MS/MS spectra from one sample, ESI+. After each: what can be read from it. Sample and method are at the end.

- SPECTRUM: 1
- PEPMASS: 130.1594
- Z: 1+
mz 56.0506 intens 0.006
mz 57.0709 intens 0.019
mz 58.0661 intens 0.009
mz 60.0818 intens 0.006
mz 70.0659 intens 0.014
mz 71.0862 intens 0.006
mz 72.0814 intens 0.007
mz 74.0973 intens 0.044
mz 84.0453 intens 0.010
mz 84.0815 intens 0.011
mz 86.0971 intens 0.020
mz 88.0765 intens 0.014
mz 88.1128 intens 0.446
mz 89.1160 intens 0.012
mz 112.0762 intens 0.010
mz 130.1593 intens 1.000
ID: The ion is C8H20N+. Class: Organonitrogen compounds. Retention 4.9 min. Energy setting: 30.
Peaks:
- m/z 130.1593 C8H20N+ (precursor)
- m/z 88.1128 C5H14N+
- m/z 86.0971 C5H12N+
- m/z 74.0973 C4H12N+
- m/z 57.0709 C4H9+

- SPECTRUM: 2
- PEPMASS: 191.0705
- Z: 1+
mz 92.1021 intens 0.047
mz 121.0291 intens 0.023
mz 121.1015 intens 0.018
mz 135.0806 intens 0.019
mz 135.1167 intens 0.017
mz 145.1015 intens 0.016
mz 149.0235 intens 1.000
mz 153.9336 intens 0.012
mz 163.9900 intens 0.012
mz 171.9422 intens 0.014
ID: The ion is C11H11O3+. Retention 4.9 min. Energy setting: 30.
Ranked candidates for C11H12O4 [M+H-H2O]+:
- 2-propoxycarbonylbenzoic acid, CCCOC(=O)c1ccccc1C(=O)O (0.40)
- none of these (0.60)
Peaks:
- m/z 149.0235 C8H5O3+

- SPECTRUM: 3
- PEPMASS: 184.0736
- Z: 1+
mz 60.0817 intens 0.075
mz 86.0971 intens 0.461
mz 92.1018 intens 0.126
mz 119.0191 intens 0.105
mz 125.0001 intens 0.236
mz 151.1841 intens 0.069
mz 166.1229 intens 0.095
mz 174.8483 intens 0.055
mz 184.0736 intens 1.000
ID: The ion is C5H15NO4P+. Possibly formed in the source. Retention 4.9 min. Energy setting: 30.
Peaks:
- m/z 184.0736 C5H15NO4P+ (precursor)
- m/z 125.0001 C2H6O4P+
- m/z 86.0971 C5H12N+
- m/z 60.0817 C3H10N+

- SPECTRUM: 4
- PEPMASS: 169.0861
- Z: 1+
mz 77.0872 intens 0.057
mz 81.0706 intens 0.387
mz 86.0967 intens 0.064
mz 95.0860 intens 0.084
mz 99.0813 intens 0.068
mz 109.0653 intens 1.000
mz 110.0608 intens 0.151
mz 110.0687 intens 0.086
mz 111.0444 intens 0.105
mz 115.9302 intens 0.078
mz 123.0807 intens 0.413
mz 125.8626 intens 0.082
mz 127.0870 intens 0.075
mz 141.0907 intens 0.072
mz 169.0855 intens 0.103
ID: Likely formula C9H12O3 ([M+H]+, ion C9H13O3+). Retention 4.9 min. Energy setting: 30.
Ranked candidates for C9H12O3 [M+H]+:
- 3-methyl-2-(3-oxobutyl)-2H-furan-5-one, CC(=O)CCC1OC(=O)C=C1C (0.40)
- 3,5-dimethyl-5-(2-oxopropyl)furan-2-one, CC(=O)CC1(C)C=C(C)C(=O)O1 (0.10)
- CC(=O)CCC1=C(C)COC1=O (in silico) (0.05)
- none of these (0.45)
Peaks:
- m/z 169.0855 C9H13O3+ (precursor)
- m/z 123.0807 C8H11O+
- m/z 111.0444 C6H7O2+
- m/z 109.0653 C7H9O+
- m/z 99.0813 C6H11O+
- m/z 95.0860 C7H11+
- m/z 81.0706 C6H9+

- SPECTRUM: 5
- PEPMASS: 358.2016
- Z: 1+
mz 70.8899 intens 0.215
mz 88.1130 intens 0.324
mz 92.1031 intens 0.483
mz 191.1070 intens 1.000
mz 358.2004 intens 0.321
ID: The ion is C21H28NO4+. Retention 4.9 min. Energy setting: 30.
Peaks:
- m/z 358.2004 C21H28NO4+ (precursor)
- m/z 191.1070 C12H15O2+
- m/z 88.1130 C5H14N+

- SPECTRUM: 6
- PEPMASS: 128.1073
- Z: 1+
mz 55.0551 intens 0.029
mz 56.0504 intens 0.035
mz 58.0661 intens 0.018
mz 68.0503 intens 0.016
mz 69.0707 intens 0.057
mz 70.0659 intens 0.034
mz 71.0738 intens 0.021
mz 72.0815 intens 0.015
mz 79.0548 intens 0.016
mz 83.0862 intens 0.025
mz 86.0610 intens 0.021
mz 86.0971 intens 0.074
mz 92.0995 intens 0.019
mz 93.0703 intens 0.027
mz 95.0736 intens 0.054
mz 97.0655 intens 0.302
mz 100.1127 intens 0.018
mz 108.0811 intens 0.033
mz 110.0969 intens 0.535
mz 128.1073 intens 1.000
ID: Likely formula C7H13NO ([M+H]+, ion C7H14NO+). Retention 4.9 min. Energy setting: 30.
Ranked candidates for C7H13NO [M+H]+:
- 5-methyliminohexan-2-one, CN=C(C)CCC(C)=O (0.21)
- none of these (0.79)
Peaks:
- m/z 128.1073 C7H14NO+ (precursor)
- m/z 110.0969 C7H12N+
- m/z 97.0655 C6H9O+
- m/z 93.0703 C7H9+
- m/z 86.0971 C5H12N+
- m/z 83.0862 C6H11+
- m/z 70.0659 C4H8N+
- m/z 69.0707 C5H9+
- m/z 56.0504 C3H6N+
- m/z 55.0551 C4H7+

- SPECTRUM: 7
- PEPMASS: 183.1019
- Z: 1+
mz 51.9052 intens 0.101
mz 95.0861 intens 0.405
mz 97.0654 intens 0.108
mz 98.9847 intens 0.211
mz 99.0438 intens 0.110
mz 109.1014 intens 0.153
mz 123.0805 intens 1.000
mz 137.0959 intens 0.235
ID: The ion is C10H15O3+. Retention 4.9 min. Energy setting: 30.
Peaks:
- m/z 137.0959 C9H13O+
- m/z 123.0805 C8H11O+
- m/z 109.1014 C8H13+
- m/z 99.0438 C5H7O2+
- m/z 97.0654 C6H9O+
- m/z 95.0861 C7H11+

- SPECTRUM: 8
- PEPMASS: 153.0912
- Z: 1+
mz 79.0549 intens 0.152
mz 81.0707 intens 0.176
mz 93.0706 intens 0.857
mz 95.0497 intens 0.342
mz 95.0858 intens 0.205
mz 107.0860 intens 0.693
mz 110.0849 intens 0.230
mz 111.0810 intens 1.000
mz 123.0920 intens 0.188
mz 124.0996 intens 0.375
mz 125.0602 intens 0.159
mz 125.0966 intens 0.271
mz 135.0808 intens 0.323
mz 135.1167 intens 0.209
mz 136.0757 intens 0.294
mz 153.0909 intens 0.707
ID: The ion is C9H13O2+. Retention 4.9 min. Energy setting: 30.
Peaks:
- m/z 153.0909 C9H13O2+ (precursor)
- m/z 135.0808 C9H11O+
- m/z 125.0966 C8H13O+
- m/z 125.0602 C7H9O2+
- m/z 111.0810 C7H11O+
- m/z 107.0860 C8H11+
- m/z 95.0858 C7H11+
- m/z 95.0497 C6H7O+
- m/z 93.0706 C7H9+
- m/z 81.0707 C6H9+
- m/z 79.0549 C6H7+

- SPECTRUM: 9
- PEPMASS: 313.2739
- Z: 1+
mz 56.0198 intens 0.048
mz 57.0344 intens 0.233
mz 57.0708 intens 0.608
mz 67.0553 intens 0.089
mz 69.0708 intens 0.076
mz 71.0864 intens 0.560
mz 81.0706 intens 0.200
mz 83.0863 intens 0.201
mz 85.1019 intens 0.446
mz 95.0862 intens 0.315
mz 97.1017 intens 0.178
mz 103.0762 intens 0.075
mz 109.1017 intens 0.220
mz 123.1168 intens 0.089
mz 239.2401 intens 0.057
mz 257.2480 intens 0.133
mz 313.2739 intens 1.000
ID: The ion is C19H37O3+. Class: Glycerolipids. Retention 4.9 min. Energy setting: 30.
Peaks:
- m/z 313.2739 C19H37O3+ (precursor)
- m/z 257.2480 C16H33O2+
- m/z 123.1168 C9H15+
- m/z 109.1017 C8H13+
- m/z 103.0762 C5H11O2+
- m/z 97.1017 C7H13+
- m/z 95.0862 C7H11+
- m/z 85.1019 C6H13+
- m/z 83.0863 C6H11+
- m/z 81.0706 C6H9+
- m/z 71.0864 C5H11+
- m/z 69.0708 C5H9+
- m/z 67.0553 C5H7+
- m/z 57.0708 C4H9+
- m/z 57.0344 C3H5O+

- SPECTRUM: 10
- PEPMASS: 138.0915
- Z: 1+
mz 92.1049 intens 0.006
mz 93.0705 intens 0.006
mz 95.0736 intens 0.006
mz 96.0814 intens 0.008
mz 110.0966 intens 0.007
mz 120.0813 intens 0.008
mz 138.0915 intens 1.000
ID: The ion is C8H12NO+. Retention 4.9 min. Energy setting: 30.
Peaks:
- m/z 138.0915 C8H12NO+ (precursor)
- m/z 120.0813 C8H10N+
- m/z 110.0966 C7H12N+
- m/z 96.0814 C6H10N+
- m/z 93.0705 C7H9+

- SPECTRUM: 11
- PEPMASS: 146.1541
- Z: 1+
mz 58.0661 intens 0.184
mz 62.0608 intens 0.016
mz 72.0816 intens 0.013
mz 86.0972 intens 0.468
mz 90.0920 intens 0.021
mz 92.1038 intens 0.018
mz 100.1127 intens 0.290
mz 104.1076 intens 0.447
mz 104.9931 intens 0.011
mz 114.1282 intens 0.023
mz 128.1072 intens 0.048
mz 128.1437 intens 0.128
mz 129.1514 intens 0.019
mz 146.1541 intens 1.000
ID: The ion is C8H20NO+. Class: Organonitrogen compounds. Retention 5.0 min. Energy setting: 30.
Peaks:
- m/z 146.1541 C8H20NO+ (precursor)
- m/z 128.1437 C8H18N+
- m/z 114.1282 C7H16N+
- m/z 104.1076 C5H14NO+
- m/z 100.1127 C6H14N+
- m/z 90.0920 C4H12NO+
- m/z 86.0972 C5H12N+
- m/z 58.0661 C3H8N+

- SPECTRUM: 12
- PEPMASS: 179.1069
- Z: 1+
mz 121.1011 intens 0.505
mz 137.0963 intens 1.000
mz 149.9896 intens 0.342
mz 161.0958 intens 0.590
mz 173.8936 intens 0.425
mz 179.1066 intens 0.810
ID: The ion is C11H15O2+. Retention 5.0 min. Energy setting: 30.
Peaks:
- m/z 179.1066 C11H15O2+ (precursor)
- m/z 137.0963 C9H13O+
- m/z 121.1011 C9H13+

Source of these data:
Organism or sample type: Homo sapiens
Mass spectrometer: Thermo Q Exactive Orbitrap
Sample metadata: material: melanoma cells; strain: A375; extract: methanol; method: positive ion mode, C18 reversed phase; chromatography: Reversed phase; Phenomenex Kinetex C18 (30 x 2.1mm,1.7 um)
Data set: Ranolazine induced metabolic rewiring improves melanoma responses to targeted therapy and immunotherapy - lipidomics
